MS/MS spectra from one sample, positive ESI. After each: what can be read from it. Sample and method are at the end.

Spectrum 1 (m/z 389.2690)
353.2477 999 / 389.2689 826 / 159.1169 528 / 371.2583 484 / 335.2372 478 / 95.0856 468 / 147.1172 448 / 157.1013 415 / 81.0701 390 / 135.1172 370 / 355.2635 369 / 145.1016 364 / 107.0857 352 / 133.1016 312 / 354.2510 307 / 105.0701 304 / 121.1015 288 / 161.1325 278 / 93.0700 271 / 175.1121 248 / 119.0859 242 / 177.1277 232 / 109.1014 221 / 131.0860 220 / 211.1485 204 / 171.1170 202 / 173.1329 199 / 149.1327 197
Composition C24H37O4+; not identified further. Elutes at 4.2 min.
Peaks: 389.2689 = C24H37O4+ precursor; 371.2583 = C24H35O3+ (H2O lost); 353.2477 = C24H33O2+ (2 H2O lost); 335.2372 = C24H31O+ (3 H2O lost); 211.1485 = C16H19+; 177.1277 = C12H17O+; 175.1121 = C12H15O+; 173.1329 = C13H17+; 171.1170 = C13H15+; 161.1325 = C12H17+; 159.1169 = C12H15+; 157.1013 = C12H13+; 149.1327 = C11H17+; 147.1172 = C11H15+; 145.1016 = C11H13+; 135.1172 = C10H15+; 133.1016 = C10H13+; 131.0860 = C10H11+; 121.1015 = C9H13+; 119.0859 = C9H11+; 109.1014 = C8H13+; 107.0857 = C8H11+; 105.0701 = C8H9+; 95.0856 = C7H11+; 93.0700 = C7H9+; 81.0701 = C6H9+
Candidates, with the chance of each: CC(CCC(=O)O)C1CCC2C3C(=O)C(O)C4CC(O)CCC4(C)C3CCC12C as [M+H-H2O]+: 0.30; 9(11),(5beta)-Cholenic acid-3alpha-ol-12-one, CC(CCC(=O)O)C1CCC2C3CCC4CC(O)CCC4(C)C3=CC(=O)C12C as [M+H]+: 0.07; 3beta-Hydroxy-11-oxo-5beta-chol-8-en-24-oic Acid, CC(CCC(=O)O)C1CCC2C3=C(C(=O)CC21C)C1(C)CCC(O)CC1CC3 as [M+H]+: 0.05; 3,6-Diketocholanic acid, CC(CCC(=O)O)C1CCC2C3CC(=O)C4CC(=O)CCC4(C)C3CCC12C as [M+H]+: 0.04; something else: 0.54

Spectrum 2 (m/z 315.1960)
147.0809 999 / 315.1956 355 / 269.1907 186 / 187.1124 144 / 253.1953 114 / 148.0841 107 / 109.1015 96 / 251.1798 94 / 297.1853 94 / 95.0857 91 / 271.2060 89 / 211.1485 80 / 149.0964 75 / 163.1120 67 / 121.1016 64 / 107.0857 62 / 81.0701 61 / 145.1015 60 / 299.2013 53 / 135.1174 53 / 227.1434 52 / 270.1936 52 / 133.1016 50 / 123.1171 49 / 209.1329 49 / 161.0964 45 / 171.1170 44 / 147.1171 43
Composition C20H27O3+; not identified further. Elutes at 4.2 min.
Peaks: 315.1956 = C20H27O3+ precursor; 297.1853 = C20H25O2+ (H2O lost); 271.2060 = C19H27O+ (CO2 lost); 269.1907 = C19H25O+ (CH2O2 lost); 253.1953 = C19H25+ (CH2O3 lost); 251.1798 = C19H23+ (CH2O2 + H2O lost); 227.1434 = C16H19O+ (C4H8O2 lost); 211.1485 = C16H19+; 209.1329 = C16H17+; 187.1124 = C13H15O+; 171.1170 = C13H15+; 163.1120 = C11H15O+; 161.0964 = C11H13O+; 149.0964 = C10H13O+; 147.1171 = C11H15+; 147.0809 = C10H11O+; 145.1015 = C11H13+; 135.1174 = C10H15+; 133.1016 = C10H13+; 123.1171 = C9H15+; 121.1016 = C9H13+; 109.1015 = C8H13+; 107.0857 = C8H11+; 95.0857 = C7H11+; 81.0701 = C6H9+

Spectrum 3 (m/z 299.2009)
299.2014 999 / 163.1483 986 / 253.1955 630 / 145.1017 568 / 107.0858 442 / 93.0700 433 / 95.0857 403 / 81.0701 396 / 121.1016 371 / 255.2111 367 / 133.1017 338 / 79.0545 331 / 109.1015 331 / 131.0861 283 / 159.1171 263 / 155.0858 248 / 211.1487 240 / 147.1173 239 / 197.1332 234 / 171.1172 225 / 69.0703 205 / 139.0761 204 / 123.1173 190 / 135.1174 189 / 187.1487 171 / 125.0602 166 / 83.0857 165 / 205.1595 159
Composition C20H27O2+; not identified further. Elutes at 4.3 min.
Peaks: 299.2014 = C20H27O2+ precursor; 255.2111 = C19H27+ (CO2 lost); 253.1955 = C19H25+ (CH2O2 lost); 211.1487 = C16H19+ (C4H8O2 lost); 205.1595 = C14H21O+ (C6H6O lost); 197.1332 = C15H17+; 187.1487 = C14H19+; 171.1172 = C13H15+; 163.1483 = C12H19+; 159.1171 = C12H15+; 155.0858 = C12H11+; 147.1173 = C11H15+; 145.1017 = C11H13+; 139.0761 = C8H11O2+; 135.1174 = C10H15+; 133.1017 = C10H13+; 131.0861 = C10H11+; 125.0602 = C7H9O2+; 123.1173 = C9H15+; 121.1016 = C9H13+; 109.1015 = C8H13+; 107.0858 = C8H11+; 95.0857 = C7H11+; 93.0700 = C7H9+; 83.0857 = C6H11+; 81.0701 = C6H9+; 79.0545 = C6H7+; 69.0703 = C5H9+

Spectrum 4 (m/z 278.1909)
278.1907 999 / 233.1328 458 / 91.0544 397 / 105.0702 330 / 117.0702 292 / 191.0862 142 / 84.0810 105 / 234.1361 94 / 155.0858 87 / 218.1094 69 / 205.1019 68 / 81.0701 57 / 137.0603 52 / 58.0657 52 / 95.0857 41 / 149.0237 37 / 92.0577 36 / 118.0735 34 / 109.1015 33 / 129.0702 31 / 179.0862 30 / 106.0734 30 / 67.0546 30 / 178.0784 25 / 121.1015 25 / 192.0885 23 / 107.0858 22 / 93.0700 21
[M+H]+ of Amitriptyline (C20H23N); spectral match. CN(C)CCC=C1c2ccccc2CCc2ccccc21. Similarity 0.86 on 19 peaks. Elutes at 4.3 min.
Peaks: 278.1907 = C20H24N+ precursor; 233.1328 = C18H17+ (C2H7N lost); 218.1094 = C17H14+•; 205.1019 = C16H13+ (C4H11N lost); 191.0862 = C15H11+ (C5H13N lost); 179.0862 = C14H11+ (C6H13N lost); 155.0858 = C12H11+; 129.0702 = C10H9+; 117.0702 = C9H9+; 105.0702 = C8H9+; 91.0544 = C7H7+ benzyl/tropylium; 84.0810 = C5H10N+; 58.0657 = C3H8N+ dimethyliminium

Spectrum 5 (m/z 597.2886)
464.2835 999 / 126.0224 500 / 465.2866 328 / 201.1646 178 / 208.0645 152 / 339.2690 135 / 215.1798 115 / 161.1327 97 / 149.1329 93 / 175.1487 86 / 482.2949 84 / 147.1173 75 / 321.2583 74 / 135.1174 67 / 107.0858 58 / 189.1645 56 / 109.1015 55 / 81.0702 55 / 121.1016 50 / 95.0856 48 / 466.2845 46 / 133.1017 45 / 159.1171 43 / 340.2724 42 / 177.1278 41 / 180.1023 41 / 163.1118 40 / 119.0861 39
Taurochenodeoxycholic acid 3-sulfate, CC(CCC(=O)NCCS(=O)(=O)O)C1CCC2C3C(O)CC4CC(OS(=O)(=O)O)CCC4(C)C3CCC12C or a close isomer (C26H45NO9S2, [M+NH4]+). Elutes at 4.4 min.
Peaks: 466.2845 = C22H44NO7S+; 339.2690 = C24H35O+; 215.1798 = C16H23+; 208.0645 = C7H14NO4S+; 201.1646 = C15H21+; 189.1645 = C14H21+; 180.1023 = C10H14NO2+; 177.1278 = C12H17O+; 175.1487 = C13H19+; 163.1118 = C11H15O+; 161.1327 = C12H17+; 159.1171 = C12H15+; 149.1329 = C11H17+; 147.1173 = C11H15+; 135.1174 = C10H15+; 133.1017 = C10H13+; 126.0224 = C2H8NO3S+; 121.1016 = C9H13+; 109.1015 = C8H13+; 107.0858 = C8H11+; 95.0856 = C7H11+; 81.0702 = C6H9+
Candidates for C26H45NO9S2 [M+NH4]+, with the chance of each: Taurochenodeoxycholic acid 3-sulfate, CC(CCC(=O)NCCS(=O)(=O)O)C1CCC2C3C(O)CC4CC(OS(=O)(=O)O)CCC4(C)C3CCC12C: 0.38; Taurochenodeoxycholic acid 7-sulfate, CC(CCC(=O)NCCS(=O)(=O)O)C1CCC2C3C(OS(=O)(=O)O)CC4CC(O)CCC4(C)C3CCC12C: 0.12; taurodeoxycholic acid 3-sulfate, CC(CCC(=O)NCCS(=O)(=O)O)C1CCC2C3CCC4CC(OS(=O)(=O)O)CCC4(C)C3CC(O)C12C: 0.09; something else: 0.41

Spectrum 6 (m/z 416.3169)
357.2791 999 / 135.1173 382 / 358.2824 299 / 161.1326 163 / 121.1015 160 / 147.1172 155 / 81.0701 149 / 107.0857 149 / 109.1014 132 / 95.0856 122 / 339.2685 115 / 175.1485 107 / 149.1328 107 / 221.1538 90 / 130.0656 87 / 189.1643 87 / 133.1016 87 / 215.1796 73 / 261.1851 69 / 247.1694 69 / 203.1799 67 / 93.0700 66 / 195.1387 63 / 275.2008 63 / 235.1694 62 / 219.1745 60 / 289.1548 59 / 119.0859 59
Composition C26H42NO3+; not identified further. Elutes at 4.5 min.
Peaks: 357.2791 = C24H37O2+ (C2H5NO lost); 339.2685 = C24H35O+ (C2H7NO2 lost); 275.2008 = C18H27O2+; 261.1851 = C17H25O2+; 247.1694 = C16H23O2+; 235.1694 = C15H23O2+; 221.1538 = C14H21O2+; 219.1745 = C15H23O+; 215.1796 = C16H23+; 203.1799 = C15H23+; 195.1387 = C12H19O2+; 189.1643 = C14H21+; 175.1485 = C13H19+; 161.1326 = C12H17+; 149.1328 = C11H17+; 147.1172 = C11H15+; 135.1173 = C10H15+; 133.1016 = C10H13+; 130.0656 = C9H8N+; 121.1015 = C9H13+; 119.0859 = C9H11+; 109.1014 = C8H13+; 107.0857 = C8H11+; 95.0856 = C7H11+; 93.0700 = C7H9+; 81.0701 = C6H9+

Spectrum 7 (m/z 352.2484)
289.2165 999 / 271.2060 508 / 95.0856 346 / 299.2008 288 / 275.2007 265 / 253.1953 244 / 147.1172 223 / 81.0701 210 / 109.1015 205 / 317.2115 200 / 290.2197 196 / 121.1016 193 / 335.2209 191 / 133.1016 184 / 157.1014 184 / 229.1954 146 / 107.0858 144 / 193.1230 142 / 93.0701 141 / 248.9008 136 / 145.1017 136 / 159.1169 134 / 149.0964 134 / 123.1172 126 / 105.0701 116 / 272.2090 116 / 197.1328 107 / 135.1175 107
Likely formula C20H30O4 ([M+NH4]+, ion C20H34NO4+). Elutes at 4.5 min.
Peaks: 335.2209 = C20H31O4+ (NH3 lost); 317.2115 = C20H29O3+ (H2O + NH3 lost); 299.2008 = C20H27O2+ (2 H2O + NH3 lost); 289.2165 = C19H29O2+ (CH5NO2 lost); 275.2007 = C18H27O2+ (C2H7NO2 lost); 271.2060 = C19H27O+ (CH7NO3 lost); 253.1953 = C19H25+ (CH9NO4 lost); 229.1954 = C17H25+; 193.1230 = C12H17O2+; 159.1169 = C12H15+; 157.1014 = C12H13+; 149.0964 = C10H13O+; 147.1172 = C11H15+; 145.1017 = C11H13+; 135.1175 = C10H15+; 133.1016 = C10H13+; 123.1172 = C9H15+; 121.1016 = C9H13+; 109.1015 = C8H13+; 107.0858 = C8H11+; 105.0701 = C8H9+; 95.0856 = C7H11+; 93.0701 = C7H9+; 81.0701 = C6H9+

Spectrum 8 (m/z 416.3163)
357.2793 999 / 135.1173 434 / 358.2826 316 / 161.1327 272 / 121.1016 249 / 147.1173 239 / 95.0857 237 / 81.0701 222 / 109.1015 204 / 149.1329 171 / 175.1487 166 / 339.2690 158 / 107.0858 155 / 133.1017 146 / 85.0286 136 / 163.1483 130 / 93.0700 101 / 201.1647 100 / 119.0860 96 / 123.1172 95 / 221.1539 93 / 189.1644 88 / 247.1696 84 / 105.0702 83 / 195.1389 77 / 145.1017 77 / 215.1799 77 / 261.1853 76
Composition C26H42NO3+; not identified further. Elutes at 4.7 min.
Peaks: 357.2793 = C24H37O2+ (C2H5NO lost); 339.2690 = C24H35O+ (C2H7NO2 lost); 261.1853 = C17H25O2+; 247.1696 = C16H23O2+; 221.1539 = C14H21O2+; 215.1799 = C16H23+; 201.1647 = C15H21+; 195.1389 = C12H19O2+; 189.1644 = C14H21+; 175.1487 = C13H19+; 163.1483 = C12H19+; 161.1327 = C12H17+; 149.1329 = C11H17+; 147.1173 = C11H15+; 145.1017 = C11H13+; 135.1173 = C10H15+; 133.1017 = C10H13+; 123.1172 = C9H15+; 121.1016 = C9H13+; 119.0860 = C9H11+; 109.1015 = C8H13+; 107.0858 = C8H11+; 105.0702 = C8H9+; 95.0857 = C7H11+; 93.0700 = C7H9+; 85.0286 = C4H5O2+; 81.0701 = C6H9+

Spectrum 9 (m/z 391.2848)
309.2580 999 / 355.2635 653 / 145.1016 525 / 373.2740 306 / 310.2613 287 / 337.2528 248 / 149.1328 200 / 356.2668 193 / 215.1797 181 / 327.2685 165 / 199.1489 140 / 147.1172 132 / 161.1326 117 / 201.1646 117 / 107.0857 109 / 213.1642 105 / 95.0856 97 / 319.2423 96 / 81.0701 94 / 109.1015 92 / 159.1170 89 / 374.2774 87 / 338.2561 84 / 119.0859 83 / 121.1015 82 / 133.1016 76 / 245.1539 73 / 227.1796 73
[M+H]+, C24H38O4, CC(CCC(=O)O)C1CCC2C3CCC4CC(O)CCC4(C)C3CC(=O)C12C, 12-Ketolithocholic acid [level 2]. Elutes at 4.7 min.
Peaks: 373.2740 = C24H37O3+ (H2O lost); 355.2635 = C24H35O2+ (2 H2O lost); 337.2528 = C24H33O+ (3 H2O lost); 327.2685 = C23H35O+ (CH2O2 + H2O lost); 319.2423 = C24H31+ (H8O4 lost); 309.2580 = C23H33+ (CH6O4 lost); 245.1539 = C16H21O2+; 227.1796 = C17H23+; 215.1797 = C16H23+; 213.1642 = C16H21+; 201.1646 = C15H21+; 199.1489 = C15H19+; 161.1326 = C12H17+; 159.1170 = C12H15+; 149.1328 = C11H17+; 147.1172 = C11H15+; 145.1016 = C11H13+; 133.1016 = C10H13+; 121.1015 = C9H13+; 119.0859 = C9H11+; 109.1015 = C8H13+; 107.0857 = C8H11+; 95.0856 = C7H11+; 81.0701 = C6H9+

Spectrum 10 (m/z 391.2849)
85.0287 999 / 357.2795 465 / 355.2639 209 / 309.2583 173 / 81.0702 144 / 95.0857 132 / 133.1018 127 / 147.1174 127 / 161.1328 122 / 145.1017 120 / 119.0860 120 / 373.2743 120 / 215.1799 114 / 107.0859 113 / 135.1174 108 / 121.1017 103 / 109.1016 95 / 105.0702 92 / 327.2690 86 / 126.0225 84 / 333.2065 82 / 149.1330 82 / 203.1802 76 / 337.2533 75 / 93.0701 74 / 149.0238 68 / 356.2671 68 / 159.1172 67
Ion formula probably C24H39O4+. Elutes at 4.9 min.
Peaks: 373.2743 = C24H37O3+ (H2O lost); 355.2639 = C24H35O2+ (2 H2O lost); 337.2533 = C24H33O+ (3 H2O lost); 333.2065 = C20H29O4+ (C4H10 lost); 327.2690 = C23H35O+ (CH2O2 + H2O lost); 309.2583 = C23H33+ (CH6O4 lost); 215.1799 = C16H23+; 203.1802 = C15H23+; 161.1328 = C12H17+; 159.1172 = C12H15+; 149.1330 = C11H17+; 149.0238 = C8H5O3+; 147.1174 = C11H15+; 145.1017 = C11H13+; 135.1174 = C10H15+; 133.1018 = C10H13+; 121.1017 = C9H13+; 119.0860 = C9H11+; 109.1016 = C8H13+; 107.0859 = C8H11+; 105.0702 = C8H9+; 95.0857 = C7H11+; 93.0701 = C7H9+; 85.0287 = C4H5O2+; 81.0702 = C6H9+

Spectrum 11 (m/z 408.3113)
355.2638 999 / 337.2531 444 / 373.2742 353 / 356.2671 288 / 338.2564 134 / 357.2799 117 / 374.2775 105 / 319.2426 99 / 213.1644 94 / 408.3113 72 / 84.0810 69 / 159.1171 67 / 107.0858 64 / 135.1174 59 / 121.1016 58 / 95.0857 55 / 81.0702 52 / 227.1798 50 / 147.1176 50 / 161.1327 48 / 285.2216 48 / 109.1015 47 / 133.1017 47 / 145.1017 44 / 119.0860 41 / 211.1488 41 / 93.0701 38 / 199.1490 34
Composition C24H42NO4+; not identified further. Elutes at 5.0 min.
Peaks: 408.3113 = C24H42NO4+ precursor; 373.2742 = C24H37O3+ (H2O + NH3 lost); 355.2638 = C24H35O2+ (2 H2O + NH3 lost); 337.2531 = C24H33O+ (H9NO3 lost); 319.2426 = C24H31+ (H11NO4 lost); 213.1644 = C16H21+; 211.1488 = C16H19+; 161.1327 = C12H17+; 159.1171 = C12H15+; 147.1176 = C11H15+; 145.1017 = C11H13+; 135.1174 = C10H15+; 133.1017 = C10H13+; 121.1016 = C9H13+; 119.0860 = C9H11+; 109.1015 = C8H13+; 107.0858 = C8H11+; 95.0857 = C7H11+; 81.0702 = C6H9+

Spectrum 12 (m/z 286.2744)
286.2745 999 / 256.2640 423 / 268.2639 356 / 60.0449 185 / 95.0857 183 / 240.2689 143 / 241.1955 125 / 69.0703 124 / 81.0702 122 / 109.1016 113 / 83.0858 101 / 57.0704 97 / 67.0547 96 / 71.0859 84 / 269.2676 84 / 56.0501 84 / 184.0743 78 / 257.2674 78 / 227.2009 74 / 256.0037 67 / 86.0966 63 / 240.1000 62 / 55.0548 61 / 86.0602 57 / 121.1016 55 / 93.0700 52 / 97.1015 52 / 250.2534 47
Composition C17H36NO2+; not identified further. Elutes at 5.0 min.
Peaks: 286.2745 = C17H36NO2+ precursor; 268.2639 = C17H34NO+ (H2O lost); 256.2640 = C16H34NO+ (CH2O lost); 250.2534 = C17H32N+ (2 H2O lost); 240.2689 = C16H34N+ (CH2O2 lost); 227.2009 = C14H27O2+ (C3H9N lost); 121.1016 = C9H13+; 109.1016 = C8H13+; 97.1015 = C7H13+; 95.0857 = C7H11+; 93.0700 = C7H9+; 86.0966 = C5H12N+; 86.0602 = C4H8NO+; 83.0858 = C6H11+; 81.0702 = C6H9+; 71.0859 = C5H11+; 69.0703 = C5H9+; 67.0547 = C5H7+; 60.0449 = C2H6NO+; 57.0704 = C4H9+; 56.0501 = C3H6N+; 55.0548 = C4H7+

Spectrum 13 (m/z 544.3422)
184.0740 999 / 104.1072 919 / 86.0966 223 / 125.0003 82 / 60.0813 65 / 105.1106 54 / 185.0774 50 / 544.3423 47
Lipid: LPC 20:4 (C28H50NO7P, [M+H]+). Elutes at 5.0 min.
Peaks: 544.3423 = C28H51NO7P+ precursor; 184.0740 = C5H15NO4P+; 125.0003 = C2H6O4P+; 104.1072 = C5H14NO+; 86.0966 = C5H12N+; 60.0813 = C3H10N+

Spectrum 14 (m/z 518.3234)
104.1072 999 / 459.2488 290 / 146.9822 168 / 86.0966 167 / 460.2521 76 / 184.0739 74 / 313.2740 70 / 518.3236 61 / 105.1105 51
Lipid LPC 16:0 (C24H50NO7P, [M+Na]+), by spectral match. Branching and the place of the chain on the backbone are not determined. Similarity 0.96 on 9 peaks. Elutes at 5.1 min.
Peaks: 518.3236 = C24H50NNaO7P+ precursor; 459.2488 = C21H41NaO7P+ (C3H9N lost); 313.2740 = C19H37O3+; 146.9822 = C2H5NaO4P+; 104.1072 = C5H14NO+; 86.0966 = C5H12N+

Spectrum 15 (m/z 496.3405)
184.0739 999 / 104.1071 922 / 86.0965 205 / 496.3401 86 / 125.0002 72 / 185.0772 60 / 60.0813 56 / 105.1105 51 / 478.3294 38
Level 3: LPC 16:0 | C24H50NO7P | [M+H]+. Elutes at 5.2 min.
Peaks: 496.3401 = C24H51NO7P+ precursor; 184.0739 = C5H15NO4P+; 125.0002 = C2H6O4P+; 104.1071 = C5H14NO+; 86.0965 = C5H12N+; 60.0813 = C3H10N+

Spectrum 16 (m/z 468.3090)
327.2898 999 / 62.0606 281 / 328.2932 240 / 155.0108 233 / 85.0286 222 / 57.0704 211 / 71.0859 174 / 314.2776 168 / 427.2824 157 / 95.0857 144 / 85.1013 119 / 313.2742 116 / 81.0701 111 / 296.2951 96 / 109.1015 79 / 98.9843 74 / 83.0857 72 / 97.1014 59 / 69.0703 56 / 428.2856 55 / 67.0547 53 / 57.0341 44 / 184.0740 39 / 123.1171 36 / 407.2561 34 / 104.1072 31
lysophosphatidylethanolamine; LPE 17:0; C22H46NO7P; [M+H]+. Branching and the place of the chain on the backbone are not determined. Elutes at 5.2 min.
Peaks: 427.2824 = C20H44O7P+ (C2H3N lost); 327.2898 = C20H39O3+; 313.2742 = C19H37O3+; 296.2951 = C19H38NO+; 155.0108 = C3H8O5P+; 109.1015 = C8H13+; 98.9843 = H4O4P+; 97.1014 = C7H13+; 95.0857 = C7H11+; 85.1013 = C6H13+; 85.0286 = C4H5O2+; 83.0857 = C6H11+; 81.0701 = C6H9+; 71.0859 = C5H11+; 69.0703 = C5H9+; 67.0547 = C5H7+; 62.0606 = C2H8NO+; 57.0704 = C4H9+; 57.0341 = C3H5O+

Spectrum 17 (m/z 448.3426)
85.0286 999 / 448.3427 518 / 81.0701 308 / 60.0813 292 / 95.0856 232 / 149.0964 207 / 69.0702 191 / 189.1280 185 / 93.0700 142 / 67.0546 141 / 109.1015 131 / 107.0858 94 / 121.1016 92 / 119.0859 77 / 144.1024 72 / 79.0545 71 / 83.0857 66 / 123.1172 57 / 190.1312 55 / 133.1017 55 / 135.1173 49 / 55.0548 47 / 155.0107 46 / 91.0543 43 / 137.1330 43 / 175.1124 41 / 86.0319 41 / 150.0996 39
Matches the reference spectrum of CAR 20:4: C27H45NO4, ion [M+H]+. Elutes at 5.2 min.
Peaks: 448.3427 = C27H46NO4+ precursor; 149.0964 = C10H13O+; 144.1024 = C7H14NO2+; 135.1173 = C10H15+; 133.1017 = C10H13+; 123.1172 = C9H15+; 121.1016 = C9H13+; 119.0859 = C9H11+; 109.1015 = C8H13+; 107.0858 = C8H11+; 95.0856 = C7H11+; 93.0700 = C7H9+; 91.0543 = C7H7+; 85.0286 = C4H5O2+; 83.0857 = C6H11+; 81.0701 = C6H9+; 79.0545 = C6H7+; 69.0702 = C5H9+; 67.0546 = C5H7+; 60.0813 = C3H10N+; 55.0548 = C4H7+

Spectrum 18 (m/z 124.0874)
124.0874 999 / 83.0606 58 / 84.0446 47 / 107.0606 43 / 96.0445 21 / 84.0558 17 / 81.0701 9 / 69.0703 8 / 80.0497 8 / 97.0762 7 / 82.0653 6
Composition C6H10N3+; not identified further. Elutes at 5.2 min.
Peaks: 124.0874 = C6H10N3+ precursor; 107.0606 = C6H7N2+ (NH3 lost); 97.0762 = C5H9N2+ (HCN lost); 84.0558 = C3H6N3+ (C3H4 lost); 83.0606 = C4H7N2+ (C2H3N lost); 82.0653 = C5H8N+ (CH2N2 lost); 80.0497 = C5H6N+ (CH4N2 lost); 69.0703 = C5H9+ (CHN3 lost)

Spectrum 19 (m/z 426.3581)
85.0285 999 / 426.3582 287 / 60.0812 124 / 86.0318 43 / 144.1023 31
Composition C25H48NO4+; not identified further. Elutes at 5.4 min.
Peaks: 426.3582 = C25H48NO4+ precursor; 85.0285 = C4H5O2+; 60.0812 = C3H10N+

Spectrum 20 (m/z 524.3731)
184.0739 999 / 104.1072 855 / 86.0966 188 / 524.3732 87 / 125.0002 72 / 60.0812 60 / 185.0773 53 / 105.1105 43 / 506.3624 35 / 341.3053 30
Lipid: LPC 18:0 (C26H54NO7P, [M+H]+). Branching and the place of the chain on the backbone are not determined. Elutes at 5.5 min.
Peaks: 524.3732 = C26H55NO7P+ precursor; 184.0739 = C5H15NO4P+; 125.0002 = C2H6O4P+; 104.1072 = C5H14NO+; 86.0966 = C5H12N+; 60.0812 = C3H10N+

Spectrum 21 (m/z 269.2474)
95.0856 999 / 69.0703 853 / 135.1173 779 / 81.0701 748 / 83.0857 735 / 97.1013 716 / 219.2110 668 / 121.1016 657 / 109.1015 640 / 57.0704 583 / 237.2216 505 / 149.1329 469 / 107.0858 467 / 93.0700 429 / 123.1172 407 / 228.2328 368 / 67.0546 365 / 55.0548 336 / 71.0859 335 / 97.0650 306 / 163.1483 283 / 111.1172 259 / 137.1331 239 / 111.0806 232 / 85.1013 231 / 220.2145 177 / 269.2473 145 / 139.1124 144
Composition C17H33O2+; not identified further. Elutes at 5.5 min.
Peaks: 269.2473 = C17H33O2+ precursor; 237.2216 = C16H29O+ (CH4O lost); 219.2110 = C16H27+ (CH6O2 lost); 139.1124 = C9H15O+; 137.1331 = C10H17+; 135.1173 = C10H15+; 123.1172 = C9H15+; 121.1016 = C9H13+; 111.1172 = C8H15+; 111.0806 = C7H11O+; 109.1015 = C8H13+; 107.0858 = C8H11+; 97.1013 = C7H13+; 97.0650 = C6H9O+; 95.0856 = C7H11+; 93.0700 = C7H9+; 85.1013 = C6H13+; 83.0857 = C6H11+; 81.0701 = C6H9+; 71.0859 = C5H11+; 69.0703 = C5H9+; 67.0546 = C5H7+; 57.0704 = C4H9+; 55.0548 = C4H7+

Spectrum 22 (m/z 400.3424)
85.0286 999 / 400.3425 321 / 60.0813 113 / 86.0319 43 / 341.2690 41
Composition C23H46NO4+; not identified further. Elutes at 5.5 min.
Peaks: 400.3425 = C23H46NO4+ precursor; 341.2690 = C20H37O4+ (C3H9N lost); 85.0286 = C4H5O2+; 60.0813 = C3H10N+

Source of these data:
Sample origin: Mus musculus
Mass spectrometer: Q Exactive
Material: feces
Project: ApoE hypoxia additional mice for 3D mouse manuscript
